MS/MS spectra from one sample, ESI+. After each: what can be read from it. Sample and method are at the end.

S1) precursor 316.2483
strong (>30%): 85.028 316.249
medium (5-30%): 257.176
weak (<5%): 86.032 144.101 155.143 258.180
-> Fragments are those of a acylcarnitine. Mass fits CAR 10:0, C17H33NO4, as [M+H]+. The spectrum gives chain length, not branching or attachment site. Elutes at 5.5 min.
Peak assignments: 85.028 C4H5O2+; 144.101 C7H14NO2+ (loss of C10H20O2); 155.143 C10H19O+ (loss of C7H15NO3); 316.249 C17H34NO4+ (precursor)

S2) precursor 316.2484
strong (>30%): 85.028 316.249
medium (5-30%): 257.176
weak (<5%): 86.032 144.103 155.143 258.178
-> acylcarnitine; CAR 10:0; C17H33NO4; [M+H]+. Elutes at 5.6 min.
Peak assignments: 85.028 C4H5O2+; 155.143 C10H19O+ (loss of C7H15NO3); 316.249 C17H34NO4+ (precursor)

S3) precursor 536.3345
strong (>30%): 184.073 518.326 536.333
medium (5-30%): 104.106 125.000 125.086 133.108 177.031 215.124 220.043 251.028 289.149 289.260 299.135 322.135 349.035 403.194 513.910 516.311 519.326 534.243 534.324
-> Ion C26H51NO8P+, likely [M+H]+ of C26H50NO8P; structure open. Elutes at 5.9 min.
Peak assignments: 104.106 C5H14NO+; 177.031 C6H10O4P+; 536.333 C26H51NO8P+ (precursor)

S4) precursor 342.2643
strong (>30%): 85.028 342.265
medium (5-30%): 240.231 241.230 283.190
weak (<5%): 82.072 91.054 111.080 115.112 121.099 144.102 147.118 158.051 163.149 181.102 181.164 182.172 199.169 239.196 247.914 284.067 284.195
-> Lipid: CAR 12:1 (C19H35NO4, [M+H]+). The chain is known only by its carbons and double bonds. Elutes at 6.0 min.
Peak assignments: 85.028 C4H5O2+; 144.102 C7H14NO2+ (loss of C12H22O2); 240.231 C15H30NO+ (loss of C4H6O3); 283.190 C16H27O4+ (loss of C3H9N); 342.265 C19H36NO4+ (precursor)

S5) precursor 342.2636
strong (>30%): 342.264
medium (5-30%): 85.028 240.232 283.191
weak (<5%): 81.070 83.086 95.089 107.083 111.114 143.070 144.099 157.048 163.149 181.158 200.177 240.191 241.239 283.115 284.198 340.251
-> Composition C19H36NO4+; not identified further. Elutes at 6.0 min.
Peak assignments: 85.028 C4H5O2+; 157.048 C7H9O4+ (loss of C12H27N); 181.158 C12H21O+ (loss of C7H15NO3); 240.232 C15H30NO+ (loss of C4H6O3); 283.191 C16H27O4+ (loss of C3H9N); 342.264 C19H36NO4+ (precursor)

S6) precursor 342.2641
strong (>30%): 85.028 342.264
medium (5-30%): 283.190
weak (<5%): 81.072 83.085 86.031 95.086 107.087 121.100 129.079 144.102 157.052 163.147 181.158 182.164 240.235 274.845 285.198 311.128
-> Level 3: CAR 12:1 | C19H35NO4 | [M+H]+. Double-bond position and branching are not determined. Elutes at 6.0 min.
Peak assignments: 85.028 C4H5O2+; 144.102 C7H14NO2+ (loss of C12H22O2); 163.147 C12H19+ (loss of C7H17NO4); 181.158 C12H21O+ (loss of C7H15NO3); 283.190 C16H27O4+ (loss of C3H9N); 342.264 C19H36NO4+ (precursor)

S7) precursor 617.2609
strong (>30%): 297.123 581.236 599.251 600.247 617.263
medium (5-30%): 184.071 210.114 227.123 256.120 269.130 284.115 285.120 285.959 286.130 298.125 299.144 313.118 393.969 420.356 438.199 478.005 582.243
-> Ion C30H37F3N6O3P+; neutral C30H36F3N6O3P, RDBE 15; structure open. Elutes at 6.0 min.
Peak assignments: 210.114 C9H13FN5+; 581.236 C30H34F2N5O3P+•; 582.243 C30H35F2N5O3P+ (loss of H2FN); 617.263 C30H37F3N6O3P+ (precursor)

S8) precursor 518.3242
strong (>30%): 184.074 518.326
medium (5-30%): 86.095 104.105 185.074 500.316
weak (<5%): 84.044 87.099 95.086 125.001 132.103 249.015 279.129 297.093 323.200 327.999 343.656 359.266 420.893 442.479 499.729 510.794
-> Lipid: LPC 18:3 (C26H48NO7P, [M+H]+). Elutes at 6.1 min.

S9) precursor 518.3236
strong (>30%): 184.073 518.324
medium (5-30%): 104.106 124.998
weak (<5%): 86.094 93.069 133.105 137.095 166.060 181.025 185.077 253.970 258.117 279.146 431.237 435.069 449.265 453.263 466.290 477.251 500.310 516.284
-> lysophosphatidylcholine; LPC 18:3; C26H48NO7P; [M+H]+. Elutes at 6.1 min.
Peak assignments: 104.106 C5H14NO+; 518.324 C26H49NO7P+ (precursor)

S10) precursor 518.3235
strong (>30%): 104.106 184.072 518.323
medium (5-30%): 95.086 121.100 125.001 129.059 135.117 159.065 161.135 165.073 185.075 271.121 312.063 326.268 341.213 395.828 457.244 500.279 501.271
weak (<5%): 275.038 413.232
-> Fragments are those of a lysophosphatidylcholine. Mass fits LPC 18:3, C26H48NO7P, as [M+H]+. Double-bond position and branching are not determined. Elutes at 6.2 min.
Peak assignments: 104.106 C5H14NO+; 121.100 C9H13+; 135.117 C10H15+; 159.065 C7H11O4+; 326.268 C19H36NO3+ (loss of C7H13O4P); 518.323 C26H49NO7P+ (precursor)

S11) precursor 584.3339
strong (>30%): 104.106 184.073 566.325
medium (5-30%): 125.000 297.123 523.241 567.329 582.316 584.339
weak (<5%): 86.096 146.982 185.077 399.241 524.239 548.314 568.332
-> Ion C30H51NO8P+, likely [M+H]+ of C30H50NO8P; structure open. Class: Glycerophospholipids. Elutes at 6.2 min.
Peak assignments: 86.096 C5H12N+; 104.106 C5H14NO+; 125.000 C2H6O4P+; 297.123 C15H22O4P+; 584.339 C30H51NO8P+ (precursor)

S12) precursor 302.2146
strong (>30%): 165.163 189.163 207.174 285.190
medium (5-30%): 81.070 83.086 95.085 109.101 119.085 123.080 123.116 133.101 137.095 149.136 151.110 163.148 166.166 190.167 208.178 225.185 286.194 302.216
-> Composition C16H32NO2S+; not identified further. Elutes at 6.2 min.
Peak assignments: 81.070 C6H9+; 83.086 C6H11+; 95.085 C7H11+; 109.101 C8H13+ (loss of C8H19NO2S); 119.085 C9H11+ (loss of C7H21NO2S); 123.080 C8H11O+ (loss of C8H21NOS); 123.116 C9H15+ (loss of C7H17NO2S); 133.101 C10H13+ (loss of C6H19NO2S); 137.095 C9H13O+ (loss of C7H19NOS); 163.148 C12H19+ (loss of C4H13NO2S); 165.163 C12H21+ (loss of C4H11NO2S); 189.163 C14H21+ (loss of C2H11NO2S); 207.174 C14H23O+ (loss of C2H9NOS); 225.185 C14H25O2+ (loss of C2H7NS); 302.216 C16H32NO2S+ (precursor)

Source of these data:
Source: Homo sapiens
MS platform: maXis 4G
Preparation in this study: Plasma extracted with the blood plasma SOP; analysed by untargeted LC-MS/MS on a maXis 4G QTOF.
Run details: clinical group: healthy; material: blood plasma
Dataset: Nobel twin study blood plasma
Tags: blood, serum, twins, NAFLD, Cirrhosis
MassIVE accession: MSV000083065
